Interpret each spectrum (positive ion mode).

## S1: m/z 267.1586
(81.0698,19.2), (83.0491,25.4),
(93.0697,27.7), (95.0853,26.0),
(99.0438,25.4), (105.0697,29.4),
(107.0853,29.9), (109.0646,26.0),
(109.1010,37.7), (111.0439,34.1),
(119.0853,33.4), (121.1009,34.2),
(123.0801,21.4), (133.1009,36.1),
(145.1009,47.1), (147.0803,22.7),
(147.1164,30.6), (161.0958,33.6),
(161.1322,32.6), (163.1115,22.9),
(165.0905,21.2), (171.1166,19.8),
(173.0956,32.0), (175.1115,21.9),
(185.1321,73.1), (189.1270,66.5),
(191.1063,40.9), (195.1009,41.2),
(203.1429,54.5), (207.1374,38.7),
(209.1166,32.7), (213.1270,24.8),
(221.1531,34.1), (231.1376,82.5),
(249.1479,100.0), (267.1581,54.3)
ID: The ion is C15H23O4+. (p = 1.00). RT 399 s.
Fragment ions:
267.1581: C15H23O4+ precursor
249.1479: C15H21O3+ (loss of H2O)
231.1376: C15H19O2+ (loss of 2 H2O)
221.1531: C14H21O2+ (loss of CH2O2)
213.1270: C15H17O+ (loss of 3 H2O)
209.1166: C12H17O3+ (loss of C3H6O)
207.1374: C13H19O2+ (loss of C2H4O2)
203.1429: C14H19O+ (loss of CH2O2 + H2O)
195.1009: C11H15O3+ (loss of C4H8O)
191.1063: C12H15O2+ (loss of C3H8O2)
189.1270: C13H17O+ (loss of C2H6O3)
185.1321: C14H17+ (loss of CH6O4)
175.1115: C12H15O+ (loss of C3H8O3)
173.0956: C12H13O+ (loss of C3H10O3)
171.1166: C13H15+ (loss of C2H8O4)
165.0905: C10H13O2+
163.1115: C11H15O+
161.1322: C12H17+
161.0958: C11H13O+
147.1164: C11H15+
147.0803: C10H11O+
123.0801: C8H11O+
119.0853: C9H11+
111.0439: C6H7O2+
109.1010: C8H13+
109.0646: C7H9O+
107.0853: C8H11+
105.0697: C8H9+
99.0438: C5H7O2+
95.0853: C7H11+
93.0697: C7H9+
83.0491: C5H7O+
81.0698: C6H9+

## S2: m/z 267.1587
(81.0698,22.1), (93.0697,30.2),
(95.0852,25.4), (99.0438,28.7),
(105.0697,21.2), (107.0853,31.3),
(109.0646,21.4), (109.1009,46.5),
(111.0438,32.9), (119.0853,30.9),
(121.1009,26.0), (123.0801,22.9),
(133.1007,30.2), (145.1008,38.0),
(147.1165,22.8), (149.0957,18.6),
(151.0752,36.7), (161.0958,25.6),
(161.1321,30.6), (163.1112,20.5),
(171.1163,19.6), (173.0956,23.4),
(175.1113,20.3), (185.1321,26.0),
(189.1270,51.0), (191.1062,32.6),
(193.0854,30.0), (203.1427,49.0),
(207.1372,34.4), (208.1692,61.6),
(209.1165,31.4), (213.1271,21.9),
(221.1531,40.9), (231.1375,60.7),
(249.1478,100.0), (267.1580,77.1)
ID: The ion is C15H23O4+. (p = 1.00). RT 405 s.
Fragment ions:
267.1580: C15H23O4+ precursor
249.1478: C15H21O3+ (loss of H2O)
231.1375: C15H19O2+ (loss of 2 H2O)
221.1531: C14H21O2+ (loss of CH2O2)
213.1271: C15H17O+ (loss of 3 H2O)
209.1165: C12H17O3+ (loss of C3H6O)
207.1372: C13H19O2+ (loss of C2H4O2)
203.1427: C14H19O+ (loss of CH2O2 + H2O)
193.0854: C11H13O3+ (loss of C4H10O)
191.1062: C12H15O2+ (loss of C3H8O2)
189.1270: C13H17O+ (loss of C2H6O3)
185.1321: C14H17+ (loss of CH6O4)
175.1113: C12H15O+ (loss of C3H8O3)
173.0956: C12H13O+ (loss of C3H10O3)
171.1163: C13H15+ (loss of C2H8O4)
163.1112: C11H15O+
161.1321: C12H17+
161.0958: C11H13O+
151.0752: C9H11O2+
149.0957: C10H13O+
147.1165: C11H15+
123.0801: C8H11O+
119.0853: C9H11+
111.0438: C6H7O2+
109.1009: C8H13+
109.0646: C7H9O+
107.0853: C8H11+
105.0697: C8H9+
99.0438: C5H7O2+
95.0852: C7H11+
93.0697: C7H9+
81.0698: C6H9+

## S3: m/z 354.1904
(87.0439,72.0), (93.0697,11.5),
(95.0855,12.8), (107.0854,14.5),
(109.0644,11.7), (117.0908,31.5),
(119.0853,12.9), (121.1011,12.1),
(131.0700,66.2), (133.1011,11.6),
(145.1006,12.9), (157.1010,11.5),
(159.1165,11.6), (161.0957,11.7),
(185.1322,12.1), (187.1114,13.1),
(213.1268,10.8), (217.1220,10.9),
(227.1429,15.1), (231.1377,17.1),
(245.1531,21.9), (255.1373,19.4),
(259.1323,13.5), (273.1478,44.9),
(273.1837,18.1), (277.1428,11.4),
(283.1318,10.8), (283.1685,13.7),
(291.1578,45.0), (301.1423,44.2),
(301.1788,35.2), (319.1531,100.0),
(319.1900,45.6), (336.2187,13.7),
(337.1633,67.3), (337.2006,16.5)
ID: C18H28NO6+; most likely C18H24O6 as [M+NH4]+. No structure assigned. (p = 0.95). RT 404 s.
Fragment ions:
337.1633: C18H25O6+ (loss of NH3)
319.1531: C18H23O5+ (loss of H2O + NH3)
301.1423: C18H21O4+ (loss of 2 H2O + NH3)
291.1578: C17H23O4+ (loss of CH5NO2)
283.1318: C18H19O3+ (loss of H9NO3)
277.1428: C16H21O4+ (loss of C2H7NO2)
273.1478: C17H21O3+ (loss of CH7NO3)
259.1323: C16H19O3+ (loss of C2H9NO3)
255.1373: C17H19O2+ (loss of CH9NO4)
245.1531: C16H21O2+
231.1377: C15H19O2+
227.1429: C16H19O+
217.1220: C14H17O2+
213.1268: C15H17O+
187.1114: C13H15O+
185.1322: C14H17+
161.0957: C11H13O+
159.1165: C12H15+
157.1010: C12H13+
131.0700: C6H11O3+
119.0853: C9H11+
117.0908: C6H13O2+
109.0644: C7H9O+
107.0854: C8H11+
95.0855: C7H11+
93.0697: C7H9+
87.0439: C4H7O2+

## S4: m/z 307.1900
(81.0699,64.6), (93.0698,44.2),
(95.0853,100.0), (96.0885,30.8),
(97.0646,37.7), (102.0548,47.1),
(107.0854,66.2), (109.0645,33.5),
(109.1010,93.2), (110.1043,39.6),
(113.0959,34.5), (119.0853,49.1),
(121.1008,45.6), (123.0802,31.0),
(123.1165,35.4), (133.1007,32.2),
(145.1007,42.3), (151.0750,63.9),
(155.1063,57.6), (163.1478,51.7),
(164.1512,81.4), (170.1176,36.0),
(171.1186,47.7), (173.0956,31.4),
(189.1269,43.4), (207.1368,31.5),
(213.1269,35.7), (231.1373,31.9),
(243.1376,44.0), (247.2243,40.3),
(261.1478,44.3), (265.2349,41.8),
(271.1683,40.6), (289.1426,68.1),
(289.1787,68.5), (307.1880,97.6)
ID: The ion is C18H27O4+. (p = 0.98). RT 396 s.
Fragment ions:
307.1880: C18H27O4+ precursor
289.1787: C18H25O3+ (loss of H2O)
271.1683: C18H23O2+ (loss of 2 H2O)
261.1478: C16H21O3+ (loss of C2H6O)
243.1376: C16H19O2+ (loss of C2H8O2)
231.1373: C15H19O2+ (loss of C3H8O2)
213.1269: C15H17O+ (loss of C3H10O3)
207.1368: C13H19O2+
189.1269: C13H17O+
173.0956: C12H13O+
163.1478: C12H19+
155.1063: C9H15O2+
151.0750: C9H11O2+
123.1165: C9H15+
123.0802: C8H11O+
119.0853: C9H11+
113.0959: C7H13O+
109.1010: C8H13+
109.0645: C7H9O+
107.0854: C8H11+
97.0646: C6H9O+
95.0853: C7H11+
93.0698: C7H9+
81.0699: C6H9+

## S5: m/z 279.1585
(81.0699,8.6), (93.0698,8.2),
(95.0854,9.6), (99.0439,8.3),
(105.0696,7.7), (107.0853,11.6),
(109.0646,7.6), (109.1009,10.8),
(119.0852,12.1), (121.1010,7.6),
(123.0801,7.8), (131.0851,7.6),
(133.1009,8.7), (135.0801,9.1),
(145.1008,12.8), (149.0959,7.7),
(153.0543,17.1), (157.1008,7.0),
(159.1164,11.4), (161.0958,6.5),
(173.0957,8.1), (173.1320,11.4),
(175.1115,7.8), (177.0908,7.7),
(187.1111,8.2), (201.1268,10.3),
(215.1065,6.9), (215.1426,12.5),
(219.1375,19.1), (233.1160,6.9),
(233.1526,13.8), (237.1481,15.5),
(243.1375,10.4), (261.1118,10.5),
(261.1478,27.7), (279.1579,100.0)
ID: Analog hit: artemisinin | CC1CCC2C(C)C(=O)OC3OC4(C)CCC1C32OO4 | [M+H-H2O]+ | delta +14.0157 | +CH2. That gives C16H23O4+. The formula is firmer than the structure. RT 401 s.
Fragment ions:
279.1579: C16H23O4+ precursor
261.1478: C16H21O3+ (loss of H2O)
243.1375: C16H19O2+ (loss of 2 H2O)
237.1481: C14H21O3+ (loss of C2H2O)
233.1526: C15H21O2+ (loss of CH2O2)
219.1375: C14H19O2+ (loss of C2H4O2)
215.1426: C15H19O+ (loss of CH2O2 + H2O)
201.1268: C14H17O+ (loss of C2H6O3)
187.1111: C13H15O+ (loss of C3H8O3)
177.0908: C11H13O2+
175.1115: C12H15O+
173.1320: C13H17+
173.0957: C12H13O+
161.0958: C11H13O+
159.1164: C12H15+
157.1008: C12H13+
149.0959: C10H13O+
135.0801: C9H11O+
131.0851: C10H11+
123.0801: C8H11O+
119.0852: C9H11+
109.1009: C8H13+
109.0646: C7H9O+
107.0853: C8H11+
105.0696: C8H9+
95.0854: C7H11+
93.0698: C7H9+
81.0699: C6H9+

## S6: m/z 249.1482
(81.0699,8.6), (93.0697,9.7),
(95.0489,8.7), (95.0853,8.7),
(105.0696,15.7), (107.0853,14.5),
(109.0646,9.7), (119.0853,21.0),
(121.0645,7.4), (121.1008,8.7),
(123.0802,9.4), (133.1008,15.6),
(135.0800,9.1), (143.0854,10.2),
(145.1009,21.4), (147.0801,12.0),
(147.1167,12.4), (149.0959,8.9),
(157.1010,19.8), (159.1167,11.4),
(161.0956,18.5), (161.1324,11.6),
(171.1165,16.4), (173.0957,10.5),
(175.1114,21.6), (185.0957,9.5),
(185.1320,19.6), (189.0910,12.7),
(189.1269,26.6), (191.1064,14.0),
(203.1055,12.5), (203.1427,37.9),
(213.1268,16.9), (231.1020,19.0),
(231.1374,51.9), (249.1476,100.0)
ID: The ion is C15H21O3+. (p = 1.00). RT 408 s.
Fragment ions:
249.1476: C15H21O3+ precursor
231.1374: C15H19O2+ (loss of H2O)
213.1268: C15H17O+ (loss of 2 H2O)
203.1427: C14H19O+ (loss of CH2O2)
203.1055: C13H15O2+ (loss of C2H6O)
191.1064: C12H15O2+ (loss of C3H6O)
189.1269: C13H17O+ (loss of C2H4O2)
189.0910: C12H13O2+ (loss of C3H8O)
185.1320: C14H17+ (loss of CH2O2 + H2O)
185.0957: C13H13O+ (loss of C2H8O2)
175.1114: C12H15O+ (loss of C3H6O2)
173.0957: C12H13O+ (loss of C3H8O2)
171.1165: C13H15+ (loss of C2H6O3)
161.1324: C12H17+ (loss of C3H4O3)
161.0956: C11H13O+ (loss of C4H8O2)
159.1167: C12H15+ (loss of C3H6O3)
157.1010: C12H13+ (loss of C3H8O3)
149.0959: C10H13O+
147.1167: C11H15+
147.0801: C10H11O+
143.0854: C11H11+
135.0800: C9H11O+
123.0802: C8H11O+
121.0645: C8H9O+
119.0853: C9H11+
109.0646: C7H9O+
107.0853: C8H11+
105.0696: C8H9+
95.0853: C7H11+
95.0489: C6H7O+
93.0697: C7H9+
81.0699: C6H9+

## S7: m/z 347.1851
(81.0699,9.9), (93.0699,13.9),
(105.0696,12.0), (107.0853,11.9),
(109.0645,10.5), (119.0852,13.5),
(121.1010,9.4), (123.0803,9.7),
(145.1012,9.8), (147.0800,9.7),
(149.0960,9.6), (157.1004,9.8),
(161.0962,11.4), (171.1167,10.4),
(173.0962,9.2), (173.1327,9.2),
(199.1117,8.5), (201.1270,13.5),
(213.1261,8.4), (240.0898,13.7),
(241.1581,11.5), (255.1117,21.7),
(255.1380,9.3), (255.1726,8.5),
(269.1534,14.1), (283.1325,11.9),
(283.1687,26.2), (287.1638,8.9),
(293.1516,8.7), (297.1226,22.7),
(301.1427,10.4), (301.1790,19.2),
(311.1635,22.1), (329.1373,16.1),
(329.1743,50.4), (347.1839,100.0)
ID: The ion is C20H27O5+. (p = 1.00). RT 401 s.
Fragment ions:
347.1839: C20H27O5+ precursor
329.1743: C20H25O4+ (loss of H2O)
311.1635: C20H23O3+ (loss of 2 H2O)
301.1790: C19H25O3+ (loss of CH2O2)
301.1427: C18H21O4+ (loss of C2H6O)
287.1638: C18H23O3+ (loss of C2H4O2)
283.1687: C19H23O2+ (loss of CH2O2 + H2O)
283.1325: C18H19O3+ (loss of C2H8O2)
269.1534: C18H21O2+ (loss of C2H6O3)
255.1380: C17H19O2+ (loss of C3H8O3)
241.1581: C17H21O+
213.1261: C15H17O+
201.1270: C14H17O+
199.1117: C14H15O+
173.1327: C13H17+
173.0962: C12H13O+
171.1167: C13H15+
161.0962: C11H13O+
157.1004: C12H13+
149.0960: C10H13O+
147.0800: C10H11O+
123.0803: C8H11O+
119.0852: C9H11+
109.0645: C7H9O+
107.0853: C8H11+
105.0696: C8H9+
93.0699: C7H9+
81.0699: C6H9+

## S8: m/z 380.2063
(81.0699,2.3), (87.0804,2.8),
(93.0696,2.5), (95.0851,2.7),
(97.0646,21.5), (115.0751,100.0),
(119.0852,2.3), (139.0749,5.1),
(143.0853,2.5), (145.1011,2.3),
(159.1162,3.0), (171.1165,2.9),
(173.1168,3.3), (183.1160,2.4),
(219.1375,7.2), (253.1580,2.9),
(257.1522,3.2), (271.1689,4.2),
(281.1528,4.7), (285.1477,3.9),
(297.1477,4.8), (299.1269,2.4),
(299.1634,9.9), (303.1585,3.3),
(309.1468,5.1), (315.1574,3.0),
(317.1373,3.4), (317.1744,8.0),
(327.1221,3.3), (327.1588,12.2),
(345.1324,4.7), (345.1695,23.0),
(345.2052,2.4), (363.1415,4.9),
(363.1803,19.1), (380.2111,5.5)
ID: C20H30NO6+; most likely C20H26O6 as [M+NH4]+. No structure assigned. (p = 0.98). RT 397 s.
Chance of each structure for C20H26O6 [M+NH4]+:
Enmein, C=C1C(=O)C23CC1CCC2C12COC(O)C1C(C)(C)C(O)CC2OC3=O, p=0.19
CC1CC2OC(=O)C3(C)C(=O)CCC(C)(C23)C1(O)CCC1C=COC1=O, p=0.04
not listed, p=0.77
Fragment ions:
363.1803: C20H27O6+ (loss of NH3)
345.1695: C20H25O5+ (loss of H2O + NH3)
327.1588: C20H23O4+ (loss of 2 H2O + NH3)
317.1744: C19H25O4+ (loss of CH5NO2)
309.1468: C20H21O3+ (loss of H9NO3)
299.1634: C19H23O3+ (loss of CH7NO3)
297.1477: C19H21O3+ (loss of CH9NO3)
281.1528: C19H21O2+ (loss of CH9NO4)
271.1689: C18H23O2+
219.1375: C14H19O2+
139.0749: C8H11O2+
115.0751: C6H11O2+
97.0646: C6H9O+

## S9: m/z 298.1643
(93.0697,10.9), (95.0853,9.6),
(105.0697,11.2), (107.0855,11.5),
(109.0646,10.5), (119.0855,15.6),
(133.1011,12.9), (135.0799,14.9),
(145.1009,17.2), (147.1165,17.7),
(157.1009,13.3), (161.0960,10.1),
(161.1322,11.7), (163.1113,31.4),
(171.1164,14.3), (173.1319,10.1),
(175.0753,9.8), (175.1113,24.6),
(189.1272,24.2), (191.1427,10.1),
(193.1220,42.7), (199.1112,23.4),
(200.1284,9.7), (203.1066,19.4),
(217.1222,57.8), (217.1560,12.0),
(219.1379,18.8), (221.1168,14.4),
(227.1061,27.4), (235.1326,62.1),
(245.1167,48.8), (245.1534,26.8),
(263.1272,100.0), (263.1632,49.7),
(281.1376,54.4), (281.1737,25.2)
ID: C15H24NO5+; most likely C15H20O5 as [M+NH4]+. No structure assigned. (p = 1.00). RT 397 s.
Fragment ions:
281.1376: C15H21O5+ (loss of NH3)
263.1272: C15H19O4+ (loss of H2O + NH3)
245.1167: C15H17O3+ (loss of 2 H2O + NH3)
235.1326: C14H19O3+ (loss of CH5NO2)
227.1061: C15H15O2+ (loss of H9NO3)
221.1168: C13H17O3+ (loss of C2H7NO2)
219.1379: C14H19O2+ (loss of CH5NO3)
217.1222: C14H17O2+ (loss of CH7NO3)
203.1066: C13H15O2+ (loss of C2H9NO3)
200.1284: C10H18NO3+ (loss of C5H6O2)
199.1112: C14H15O+ (loss of CH9NO4)
193.1220: C12H17O2+
191.1427: C13H19O+
189.1272: C13H17O+
175.1113: C12H15O+
173.1319: C13H17+
171.1164: C13H15+
163.1113: C11H15O+
161.1322: C12H17+
161.0960: C11H13O+
157.1009: C12H13+
147.1165: C11H15+
135.0799: C9H11O+
119.0855: C9H11+
109.0646: C7H9O+
107.0855: C8H11+
105.0697: C8H9+
95.0853: C7H11+
93.0697: C7H9+

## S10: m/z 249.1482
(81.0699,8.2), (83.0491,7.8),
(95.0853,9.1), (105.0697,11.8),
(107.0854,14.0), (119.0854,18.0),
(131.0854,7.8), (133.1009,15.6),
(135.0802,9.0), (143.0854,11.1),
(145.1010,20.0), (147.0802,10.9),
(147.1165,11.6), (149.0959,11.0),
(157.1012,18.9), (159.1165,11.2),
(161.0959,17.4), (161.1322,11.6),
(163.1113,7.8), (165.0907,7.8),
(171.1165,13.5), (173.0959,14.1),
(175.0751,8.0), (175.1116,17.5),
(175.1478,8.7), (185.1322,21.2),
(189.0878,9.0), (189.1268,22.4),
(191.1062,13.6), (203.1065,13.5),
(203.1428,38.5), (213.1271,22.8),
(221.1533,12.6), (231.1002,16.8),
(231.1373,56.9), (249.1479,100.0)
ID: The ion is C15H21O3+. (p = 1.00). RT 402 s.
Fragment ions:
249.1479: C15H21O3+ precursor
231.1373: C15H19O2+ (loss of H2O)
221.1533: C14H21O2+ (loss of CO)
213.1271: C15H17O+ (loss of 2 H2O)
203.1428: C14H19O+ (loss of CH2O2)
203.1065: C13H15O2+ (loss of C2H6O)
191.1062: C12H15O2+ (loss of C3H6O)
189.1268: C13H17O+ (loss of C2H4O2)
185.1322: C14H17+ (loss of CH2O2 + H2O)
175.1478: C13H19+ (loss of C2H2O3)
175.1116: C12H15O+ (loss of C3H6O2)
175.0751: C11H11O2+ (loss of C4H10O)
173.0959: C12H13O+ (loss of C3H8O2)
171.1165: C13H15+ (loss of C2H6O3)
165.0907: C10H13O2+ (loss of C5H8O)
163.1113: C11H15O+ (loss of C4H6O2)
161.1322: C12H17+ (loss of C3H4O3)
161.0959: C11H13O+ (loss of C4H8O2)
159.1165: C12H15+ (loss of C3H6O3)
157.1012: C12H13+ (loss of C3H8O3)
149.0959: C10H13O+
147.1165: C11H15+
147.0802: C10H11O+
143.0854: C11H11+
135.0802: C9H11O+
131.0854: C10H11+
119.0854: C9H11+
107.0854: C8H11+
105.0697: C8H9+
95.0853: C7H11+
83.0491: C5H7O+
81.0699: C6H9+

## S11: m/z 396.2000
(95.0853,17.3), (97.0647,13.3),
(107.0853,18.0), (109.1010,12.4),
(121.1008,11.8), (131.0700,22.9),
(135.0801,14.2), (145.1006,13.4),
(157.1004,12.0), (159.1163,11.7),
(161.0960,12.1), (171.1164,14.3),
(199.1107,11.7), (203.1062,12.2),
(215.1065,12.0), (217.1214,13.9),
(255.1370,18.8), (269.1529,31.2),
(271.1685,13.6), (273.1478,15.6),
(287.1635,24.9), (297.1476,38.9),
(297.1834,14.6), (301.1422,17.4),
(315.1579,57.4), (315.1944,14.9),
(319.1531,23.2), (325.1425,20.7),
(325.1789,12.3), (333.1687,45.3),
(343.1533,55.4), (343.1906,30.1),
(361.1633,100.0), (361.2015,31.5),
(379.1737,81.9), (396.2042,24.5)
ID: C20H30NO7+; most likely C20H26O7 as [M+NH4]+. No structure assigned. (p = 0.91). RT 404 s.
Fragment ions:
396.2042: C20H30NO7+ precursor
379.1737: C20H27O7+ (loss of NH3)
361.1633: C20H25O6+ (loss of H2O + NH3)
343.1533: C20H23O5+ (loss of 2 H2O + NH3)
333.1687: C19H25O5+ (loss of CH5NO2)
325.1425: C20H21O4+ (loss of H9NO3)
319.1531: C18H23O5+ (loss of C2H7NO2)
315.1579: C19H23O4+ (loss of CH7NO3)
301.1422: C18H21O4+ (loss of C2H9NO3)
297.1476: C19H21O3+ (loss of CH9NO4)
287.1635: C18H23O3+
273.1478: C17H21O3+
271.1685: C18H23O2+
269.1529: C18H21O2+
255.1370: C17H19O2+
217.1214: C14H17O2+
215.1065: C14H15O2+
203.1062: C13H15O2+
199.1107: C14H15O+
171.1164: C13H15+
161.0960: C11H13O+
159.1163: C12H15+
157.1004: C12H13+
135.0801: C9H11O+
131.0700: C6H11O3+
109.1010: C8H13+
107.0853: C8H11+
97.0647: C6H9O+
95.0853: C7H11+

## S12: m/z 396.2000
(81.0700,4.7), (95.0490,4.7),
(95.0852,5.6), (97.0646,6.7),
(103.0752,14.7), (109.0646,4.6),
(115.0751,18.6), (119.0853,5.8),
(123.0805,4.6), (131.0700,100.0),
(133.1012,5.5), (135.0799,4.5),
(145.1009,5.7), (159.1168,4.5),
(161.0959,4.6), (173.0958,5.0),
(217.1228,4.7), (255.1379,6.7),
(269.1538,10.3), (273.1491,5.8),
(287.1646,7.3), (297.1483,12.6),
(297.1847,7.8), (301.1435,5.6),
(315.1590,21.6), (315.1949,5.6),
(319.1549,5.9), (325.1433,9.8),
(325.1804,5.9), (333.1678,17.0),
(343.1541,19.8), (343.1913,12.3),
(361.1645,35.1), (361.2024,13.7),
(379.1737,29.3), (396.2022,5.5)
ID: C20H30NO7+; most likely C20H26O7 as [M+NH4]+. No structure assigned. (p = 0.97). RT 398 s.
Fragment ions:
396.2022: C20H30NO7+ precursor
379.1737: C20H27O7+ (loss of NH3)
361.1645: C20H25O6+ (loss of H2O + NH3)
343.1541: C20H23O5+ (loss of 2 H2O + NH3)
333.1678: C19H25O5+ (loss of CH5NO2)
325.1433: C20H21O4+ (loss of H9NO3)
315.1590: C19H23O4+ (loss of CH7NO3)
301.1435: C18H21O4+ (loss of C2H9NO3)
297.1483: C19H21O3+ (loss of CH9NO4)
287.1646: C18H23O3+
273.1491: C17H21O3+
269.1538: C18H21O2+
255.1379: C17H19O2+
217.1228: C14H17O2+
173.0958: C12H13O+
161.0959: C11H13O+
159.1168: C12H15+
135.0799: C9H11O+
131.0700: C6H11O3+
123.0805: C8H11O+
119.0853: C9H11+
115.0751: C6H11O2+
109.0646: C7H9O+
103.0752: C5H11O2+
97.0646: C6H9O+
95.0852: C7H11+
95.0490: C6H7O+
81.0700: C6H9+

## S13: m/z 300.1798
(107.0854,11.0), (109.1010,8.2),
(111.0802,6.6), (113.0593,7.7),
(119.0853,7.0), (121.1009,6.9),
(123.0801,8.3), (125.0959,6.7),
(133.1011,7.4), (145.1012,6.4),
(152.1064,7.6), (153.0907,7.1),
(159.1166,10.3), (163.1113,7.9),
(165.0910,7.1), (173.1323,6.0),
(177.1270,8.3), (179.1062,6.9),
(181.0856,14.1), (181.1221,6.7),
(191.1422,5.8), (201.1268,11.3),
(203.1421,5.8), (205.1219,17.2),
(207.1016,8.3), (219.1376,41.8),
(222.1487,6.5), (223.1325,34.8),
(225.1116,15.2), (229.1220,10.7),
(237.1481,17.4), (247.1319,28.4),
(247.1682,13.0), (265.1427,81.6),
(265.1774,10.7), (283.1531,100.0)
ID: The ion is C15H26NO5+. (p = 1.00). RT 407 s.
Fragment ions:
283.1531: C15H23O5+ (loss of NH3)
265.1427: C15H21O4+ (loss of H2O + NH3)
247.1319: C15H19O3+ (loss of 2 H2O + NH3)
237.1481: C14H21O3+ (loss of CH5NO2)
229.1220: C15H17O2+ (loss of H9NO3)
225.1116: C12H17O4+ (loss of C3H9NO)
223.1325: C13H19O3+ (loss of C2H7NO2)
222.1487: C13H20NO2+ (loss of C2H6O3)
219.1376: C14H19O2+ (loss of CH7NO3)
207.1016: C12H15O3+ (loss of C3H11NO2)
205.1219: C13H17O2+ (loss of C2H9NO3)
203.1421: C14H19O+ (loss of CH7NO4)
201.1268: C14H17O+ (loss of CH9NO4)
191.1422: C13H19O+
181.1221: C11H17O2+
181.0856: C10H13O3+
179.1062: C11H15O2+
177.1270: C12H17O+
173.1323: C13H17+
165.0910: C10H13O2+
163.1113: C11H15O+
159.1166: C12H15+
153.0907: C9H13O2+
152.1064: C9H14NO+
125.0959: C8H13O+
123.0801: C8H11O+
119.0853: C9H11+
113.0593: C6H9O2+
111.0802: C7H11O+
109.1010: C8H13+
107.0854: C8H11+

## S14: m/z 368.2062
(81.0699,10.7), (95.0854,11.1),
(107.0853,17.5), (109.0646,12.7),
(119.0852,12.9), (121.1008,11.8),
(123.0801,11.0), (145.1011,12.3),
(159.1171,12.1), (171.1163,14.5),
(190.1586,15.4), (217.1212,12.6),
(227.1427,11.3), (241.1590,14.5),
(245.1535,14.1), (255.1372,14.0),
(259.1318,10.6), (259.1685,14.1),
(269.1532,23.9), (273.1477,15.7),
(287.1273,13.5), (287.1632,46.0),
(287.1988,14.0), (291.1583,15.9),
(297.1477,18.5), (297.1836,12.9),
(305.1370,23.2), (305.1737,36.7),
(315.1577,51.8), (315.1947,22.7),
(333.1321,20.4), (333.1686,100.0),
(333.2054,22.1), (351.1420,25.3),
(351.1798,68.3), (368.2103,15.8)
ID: C19H30NO6+; most likely C19H26O6 as [M+NH4]+. No structure assigned. (p = 0.98). RT 398 s.
Fragment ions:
368.2103: C19H30NO6+ precursor
351.1798: C19H27O6+ (loss of NH3)
333.1686: C19H25O5+ (loss of H2O + NH3)
315.1577: C19H23O4+ (loss of 2 H2O + NH3)
305.1737: C18H25O4+ (loss of CH5NO2)
305.1370: C17H21O5+ (loss of C2H9NO)
297.1477: C19H21O3+ (loss of H9NO3)
291.1583: C17H23O4+ (loss of C2H7NO2)
287.1632: C18H23O3+ (loss of CH7NO3)
287.1273: C17H19O4+ (loss of C2H11NO2)
273.1477: C17H21O3+ (loss of C2H9NO3)
269.1532: C18H21O2+ (loss of CH9NO4)
259.1685: C17H23O2+
259.1318: C16H19O3+
255.1372: C17H19O2+
245.1535: C16H21O2+
241.1590: C17H21O+
227.1427: C16H19O+
217.1212: C14H17O2+
190.1586: C13H20N+
171.1163: C13H15+
159.1171: C12H15+
123.0801: C8H11O+
119.0852: C9H11+
109.0646: C7H9O+
107.0853: C8H11+
95.0854: C7H11+
81.0699: C6H9+

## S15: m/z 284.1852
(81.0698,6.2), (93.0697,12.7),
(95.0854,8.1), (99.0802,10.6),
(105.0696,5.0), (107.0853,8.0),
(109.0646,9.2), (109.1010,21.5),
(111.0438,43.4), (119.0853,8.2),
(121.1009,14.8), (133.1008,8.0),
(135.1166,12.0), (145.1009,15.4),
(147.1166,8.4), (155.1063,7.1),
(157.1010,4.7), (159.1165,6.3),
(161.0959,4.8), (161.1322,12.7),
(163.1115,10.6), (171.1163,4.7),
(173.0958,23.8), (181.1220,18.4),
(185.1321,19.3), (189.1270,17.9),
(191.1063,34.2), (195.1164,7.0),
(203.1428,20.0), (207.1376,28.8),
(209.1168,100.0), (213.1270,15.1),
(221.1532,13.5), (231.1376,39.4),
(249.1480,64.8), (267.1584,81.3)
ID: C15H26NO4+; most likely C15H22O4 as [M+NH4]+. No structure assigned. (p = 0.99). RT 396 s.
Fragment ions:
267.1584: C15H23O4+ (loss of NH3)
249.1480: C15H21O3+ (loss of H2O + NH3)
231.1376: C15H19O2+ (loss of 2 H2O + NH3)
221.1532: C14H21O2+ (loss of CH5NO2)
213.1270: C15H17O+ (loss of H9NO3)
209.1168: C12H17O3+ (loss of C3H9NO)
207.1376: C13H19O2+ (loss of C2H7NO2)
203.1428: C14H19O+ (loss of CH7NO3)
195.1164: C15H15+ (loss of H11NO4)
191.1063: C12H15O2+ (loss of C3H11NO2)
189.1270: C13H17O+ (loss of C2H9NO3)
185.1321: C14H17+ (loss of CH9NO4)
181.1220: C11H17O2+
173.0958: C12H13O+
171.1163: C13H15+
163.1115: C11H15O+
161.1322: C12H17+
159.1165: C12H15+
157.1010: C12H13+
155.1063: C9H15O2+
147.1166: C11H15+
135.1166: C10H15+
119.0853: C9H11+
111.0438: C6H7O2+
109.1010: C8H13+
109.0646: C7H9O+
107.0853: C8H11+
105.0696: C8H9+
99.0802: C6H11O+
95.0854: C7H11+
93.0697: C7H9+
81.0698: C6H9+

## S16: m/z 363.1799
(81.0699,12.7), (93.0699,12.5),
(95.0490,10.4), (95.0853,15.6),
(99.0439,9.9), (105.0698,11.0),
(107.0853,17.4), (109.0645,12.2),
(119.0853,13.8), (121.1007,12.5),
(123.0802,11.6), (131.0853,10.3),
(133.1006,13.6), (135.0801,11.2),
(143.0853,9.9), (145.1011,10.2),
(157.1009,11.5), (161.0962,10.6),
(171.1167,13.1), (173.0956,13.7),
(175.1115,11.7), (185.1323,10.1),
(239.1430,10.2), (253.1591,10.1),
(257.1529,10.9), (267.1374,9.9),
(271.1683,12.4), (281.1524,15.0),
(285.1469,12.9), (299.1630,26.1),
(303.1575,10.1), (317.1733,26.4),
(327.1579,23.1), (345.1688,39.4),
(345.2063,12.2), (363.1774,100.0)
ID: The ion is C20H27O6+. (p = 1.00). RT 395 s.
Fragment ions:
363.1774: C20H27O6+ precursor
345.1688: C20H25O5+ (loss of H2O)
327.1579: C20H23O4+ (loss of 2 H2O)
317.1733: C19H25O4+ (loss of CH2O2)
303.1575: C18H23O4+ (loss of C2H4O2)
299.1630: C19H23O3+ (loss of CH2O2 + H2O)
285.1469: C18H21O3+ (loss of C2H6O3)
281.1524: C19H21O2+ (loss of CH6O4)
271.1683: C18H23O2+ (loss of C2H4O4)
267.1374: C18H19O2+ (loss of C2H8O4)
257.1529: C17H21O2+
253.1591: C18H21O+
239.1430: C17H19O+
185.1323: C14H17+
175.1115: C12H15O+
173.0956: C12H13O+
171.1167: C13H15+
161.0962: C11H13O+
157.1009: C12H13+
143.0853: C11H11+
135.0801: C9H11O+
131.0853: C10H11+
123.0802: C8H11O+
119.0853: C9H11+
109.0645: C7H9O+
107.0853: C8H11+
105.0698: C8H9+
99.0439: C5H7O2+
95.0853: C7H11+
95.0490: C6H7O+
93.0699: C7H9+
81.0699: C6H9+

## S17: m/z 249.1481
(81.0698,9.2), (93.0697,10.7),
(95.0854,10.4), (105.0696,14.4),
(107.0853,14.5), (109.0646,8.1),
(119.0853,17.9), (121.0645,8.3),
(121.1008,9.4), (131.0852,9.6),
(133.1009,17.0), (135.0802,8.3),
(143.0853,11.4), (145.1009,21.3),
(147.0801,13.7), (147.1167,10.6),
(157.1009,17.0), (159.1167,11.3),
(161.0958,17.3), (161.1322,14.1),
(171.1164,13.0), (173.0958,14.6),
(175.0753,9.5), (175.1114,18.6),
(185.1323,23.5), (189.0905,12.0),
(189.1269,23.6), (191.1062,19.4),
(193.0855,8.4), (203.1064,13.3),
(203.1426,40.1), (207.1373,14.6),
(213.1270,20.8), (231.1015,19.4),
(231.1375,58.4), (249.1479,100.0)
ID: The ion is C15H21O3+. (p = 1.00). RT 396 s.
Fragment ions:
249.1479: C15H21O3+ precursor
231.1375: C15H19O2+ (loss of H2O)
213.1270: C15H17O+ (loss of 2 H2O)
207.1373: C13H19O2+ (loss of C2H2O)
203.1426: C14H19O+ (loss of CH2O2)
203.1064: C13H15O2+ (loss of C2H6O)
193.0855: C11H13O3+ (loss of C4H8)
191.1062: C12H15O2+ (loss of C3H6O)
189.1269: C13H17O+ (loss of C2H4O2)
189.0905: C12H13O2+ (loss of C3H8O)
185.1323: C14H17+ (loss of CH2O2 + H2O)
175.1114: C12H15O+ (loss of C3H6O2)
175.0753: C11H11O2+ (loss of C4H10O)
173.0958: C12H13O+ (loss of C3H8O2)
171.1164: C13H15+ (loss of C2H6O3)
161.1322: C12H17+ (loss of C3H4O3)
161.0958: C11H13O+ (loss of C4H8O2)
159.1167: C12H15+ (loss of C3H6O3)
157.1009: C12H13+ (loss of C3H8O3)
147.1167: C11H15+
147.0801: C10H11O+
143.0853: C11H11+
135.0802: C9H11O+
131.0852: C10H11+
121.0645: C8H9O+
119.0853: C9H11+
109.0646: C7H9O+
107.0853: C8H11+
105.0696: C8H9+
95.0854: C7H11+
93.0697: C7H9+
81.0698: C6H9+

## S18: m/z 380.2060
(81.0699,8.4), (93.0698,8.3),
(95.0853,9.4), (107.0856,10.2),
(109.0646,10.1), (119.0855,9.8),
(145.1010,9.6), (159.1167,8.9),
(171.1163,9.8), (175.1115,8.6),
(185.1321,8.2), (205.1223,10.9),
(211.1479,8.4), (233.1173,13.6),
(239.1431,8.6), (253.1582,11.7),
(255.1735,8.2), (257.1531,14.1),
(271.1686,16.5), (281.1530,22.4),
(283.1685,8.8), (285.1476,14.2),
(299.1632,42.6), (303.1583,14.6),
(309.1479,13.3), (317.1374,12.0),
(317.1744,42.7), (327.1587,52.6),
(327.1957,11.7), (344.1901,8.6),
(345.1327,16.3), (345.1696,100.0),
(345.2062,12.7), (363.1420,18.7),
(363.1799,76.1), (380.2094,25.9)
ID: C20H30NO6+; most likely C20H26O6 as [M+NH4]+. No structure assigned. (p = 0.96). RT 409 s.
Fragment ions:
380.2094: C20H30NO6+ precursor
363.1799: C20H27O6+ (loss of NH3)
345.1696: C20H25O5+ (loss of H2O + NH3)
327.1587: C20H23O4+ (loss of 2 H2O + NH3)
317.1744: C19H25O4+ (loss of CH5NO2)
317.1374: C18H21O5+ (loss of C2H9NO)
309.1479: C20H21O3+ (loss of H9NO3)
303.1583: C18H23O4+ (loss of C2H7NO2)
299.1632: C19H23O3+ (loss of CH7NO3)
285.1476: C18H21O3+ (loss of C2H9NO3)
283.1685: C19H23O2+ (loss of CH7NO4)
281.1530: C19H21O2+ (loss of CH9NO4)
271.1686: C18H23O2+
257.1531: C17H21O2+
255.1735: C18H23O+
253.1582: C18H21O+
239.1431: C17H19O+
233.1173: C14H17O3+
211.1479: C16H19+
205.1223: C13H17O2+
185.1321: C14H17+
175.1115: C12H15O+
171.1163: C13H15+
159.1167: C12H15+
119.0855: C9H11+
109.0646: C7H9O+
107.0856: C8H11+
95.0853: C7H11+
93.0698: C7H9+
81.0699: C6H9+
